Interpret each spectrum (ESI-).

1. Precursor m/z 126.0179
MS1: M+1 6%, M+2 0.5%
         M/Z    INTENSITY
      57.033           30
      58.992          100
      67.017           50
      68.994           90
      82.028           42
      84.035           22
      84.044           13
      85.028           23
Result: No confident match or formula. RT = 297 s Collision energy 35.

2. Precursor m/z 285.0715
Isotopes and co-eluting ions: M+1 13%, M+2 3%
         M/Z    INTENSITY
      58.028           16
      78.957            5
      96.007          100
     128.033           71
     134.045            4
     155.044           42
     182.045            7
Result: Ion formula C11H13N2O7-; adduct and structure open. Class: Carboxylic acids and derivatives. RT = 603 s Collision energy 35.
Assigned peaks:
  134.045 C4H8NO4- loss of C7H5NO3
  182.045 C8H8NO4- loss of C3H5NO3

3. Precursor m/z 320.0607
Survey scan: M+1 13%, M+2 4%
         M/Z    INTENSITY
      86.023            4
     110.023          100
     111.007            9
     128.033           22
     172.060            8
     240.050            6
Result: Likely formula C11H15NO10 ([M-H]-, ion C11H14NO10-). Class: Carboxylic acids and derivatives. RT = 750 s Collision energy 35.
Assigned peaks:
  240.050 C10H10NO6- loss of CH4O4
Candidates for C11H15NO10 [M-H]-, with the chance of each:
  O=C(O)CCC(NC(=O)CC(O)(CC(=O)O)C(=O)O)C(=O)O, p=47%
  O=C(O)CCC(NC(=O)C(O)(CC(=O)O)CC(=O)O)C(=O)O, p=30%
  other, p=23%

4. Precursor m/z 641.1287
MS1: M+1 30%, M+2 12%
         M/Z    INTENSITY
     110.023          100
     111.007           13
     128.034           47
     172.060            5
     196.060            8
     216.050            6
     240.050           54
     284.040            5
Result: Likely formula C11H15NO10 ([2M-H]-, ion C22H29N2O20-). Class: Carboxylic acids and derivatives. This ion alone may not settle the call. RT = 759 s Collision energy 35.
Assigned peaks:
  216.050 C8H10NO6-
  240.050 C10H10NO6-
  284.040 C11H10NO8-

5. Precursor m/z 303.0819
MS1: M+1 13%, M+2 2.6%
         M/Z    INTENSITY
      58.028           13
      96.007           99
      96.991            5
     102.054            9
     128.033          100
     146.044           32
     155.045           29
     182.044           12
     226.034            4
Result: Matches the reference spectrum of spaglumic acid. Formula C11H16N2O8, ion [M-H]-, structure CC(=O)NC(CC(=O)O)C(=O)NC(CCC(=O)O)C(=O)O. Belongs to Organic acids and derivatives > Carboxylic acids and derivatives. RT = 592 s Collision energy 35.
Assigned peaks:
  226.034 C9H8NO6- loss of C2H7NO2

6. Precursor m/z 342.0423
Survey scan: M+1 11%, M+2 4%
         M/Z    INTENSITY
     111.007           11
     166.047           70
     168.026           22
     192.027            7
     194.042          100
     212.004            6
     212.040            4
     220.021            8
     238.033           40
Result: Likely formula C11H15NO10 ([M+Na-2H]-, ion C11H13NNaO10-). Class: Carboxylic acids and derivatives. This ion alone may not settle the call. RT = 753 s Collision energy 35.
Assigned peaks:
  111.007 C3H4NaO3-
  192.027 C7H7NNaO4- loss of C4H6O6
  212.040 C5H10NO8- loss of C6H3NaO2
  238.033 C8H9NNaO6- loss of C3H4O4

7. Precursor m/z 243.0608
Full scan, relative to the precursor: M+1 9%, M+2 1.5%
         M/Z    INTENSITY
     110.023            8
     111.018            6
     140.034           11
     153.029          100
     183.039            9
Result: Pseudouridine, C9H12N2O6, [M-H]-, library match (level 2). SMILES OC1C(CO)OC(c2cnc(O)nc2O)C1O. Belongs to Nucleosides, nucleotides, and analogues > Nucleoside and nucleotide analogues. RT = 338 s Collision energy 35.

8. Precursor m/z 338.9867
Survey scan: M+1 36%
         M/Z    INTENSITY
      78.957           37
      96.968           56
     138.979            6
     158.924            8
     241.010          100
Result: Level 2: Glucose-1,6-diphosphate | C6H14O12P2 | [M-H]- | O=P(O)(O)OCC1OC(OP(=O)(O)O)C(O)C(O)C1O Stereochemistry is not determined. Belongs to Organic oxygen compounds / Organooxygen compounds. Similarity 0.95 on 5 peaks. RT = 642 s Collision energy 35.
Assigned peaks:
  241.010 C6H10O8P- loss of H3PO4

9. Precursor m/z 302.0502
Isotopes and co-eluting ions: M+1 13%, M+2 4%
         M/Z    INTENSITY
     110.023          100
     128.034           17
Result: Likely formula C11H13NO9 ([M-H]-, ion C11H12NO9-). Class: Carboxylic acids and derivatives. RT = 753 s Collision energy 35.
Candidates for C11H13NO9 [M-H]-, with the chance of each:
  O=C(O)CCC(C(=O)O)N1C(=O)CC(O)(CC(=O)O)C1=O, p=12%
  O=C(O)C=C(CC(=O)NC(CCC(=O)O)C(=O)O)C(=O)O (in silico), p=11%
  other, p=77%

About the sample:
Sample origin: Mus musculus
MS platform: Thermo Q Exactive Orbitrap
Study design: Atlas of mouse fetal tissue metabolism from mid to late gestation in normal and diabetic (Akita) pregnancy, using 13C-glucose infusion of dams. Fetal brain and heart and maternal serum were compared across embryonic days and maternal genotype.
Treatment: 13C-glucose infusion of dam for 3 hours
Material: fetal brain
Health: normal pregnancy (euglycemic)
Time: embryonic day 12
Genotype: wild type dam
Data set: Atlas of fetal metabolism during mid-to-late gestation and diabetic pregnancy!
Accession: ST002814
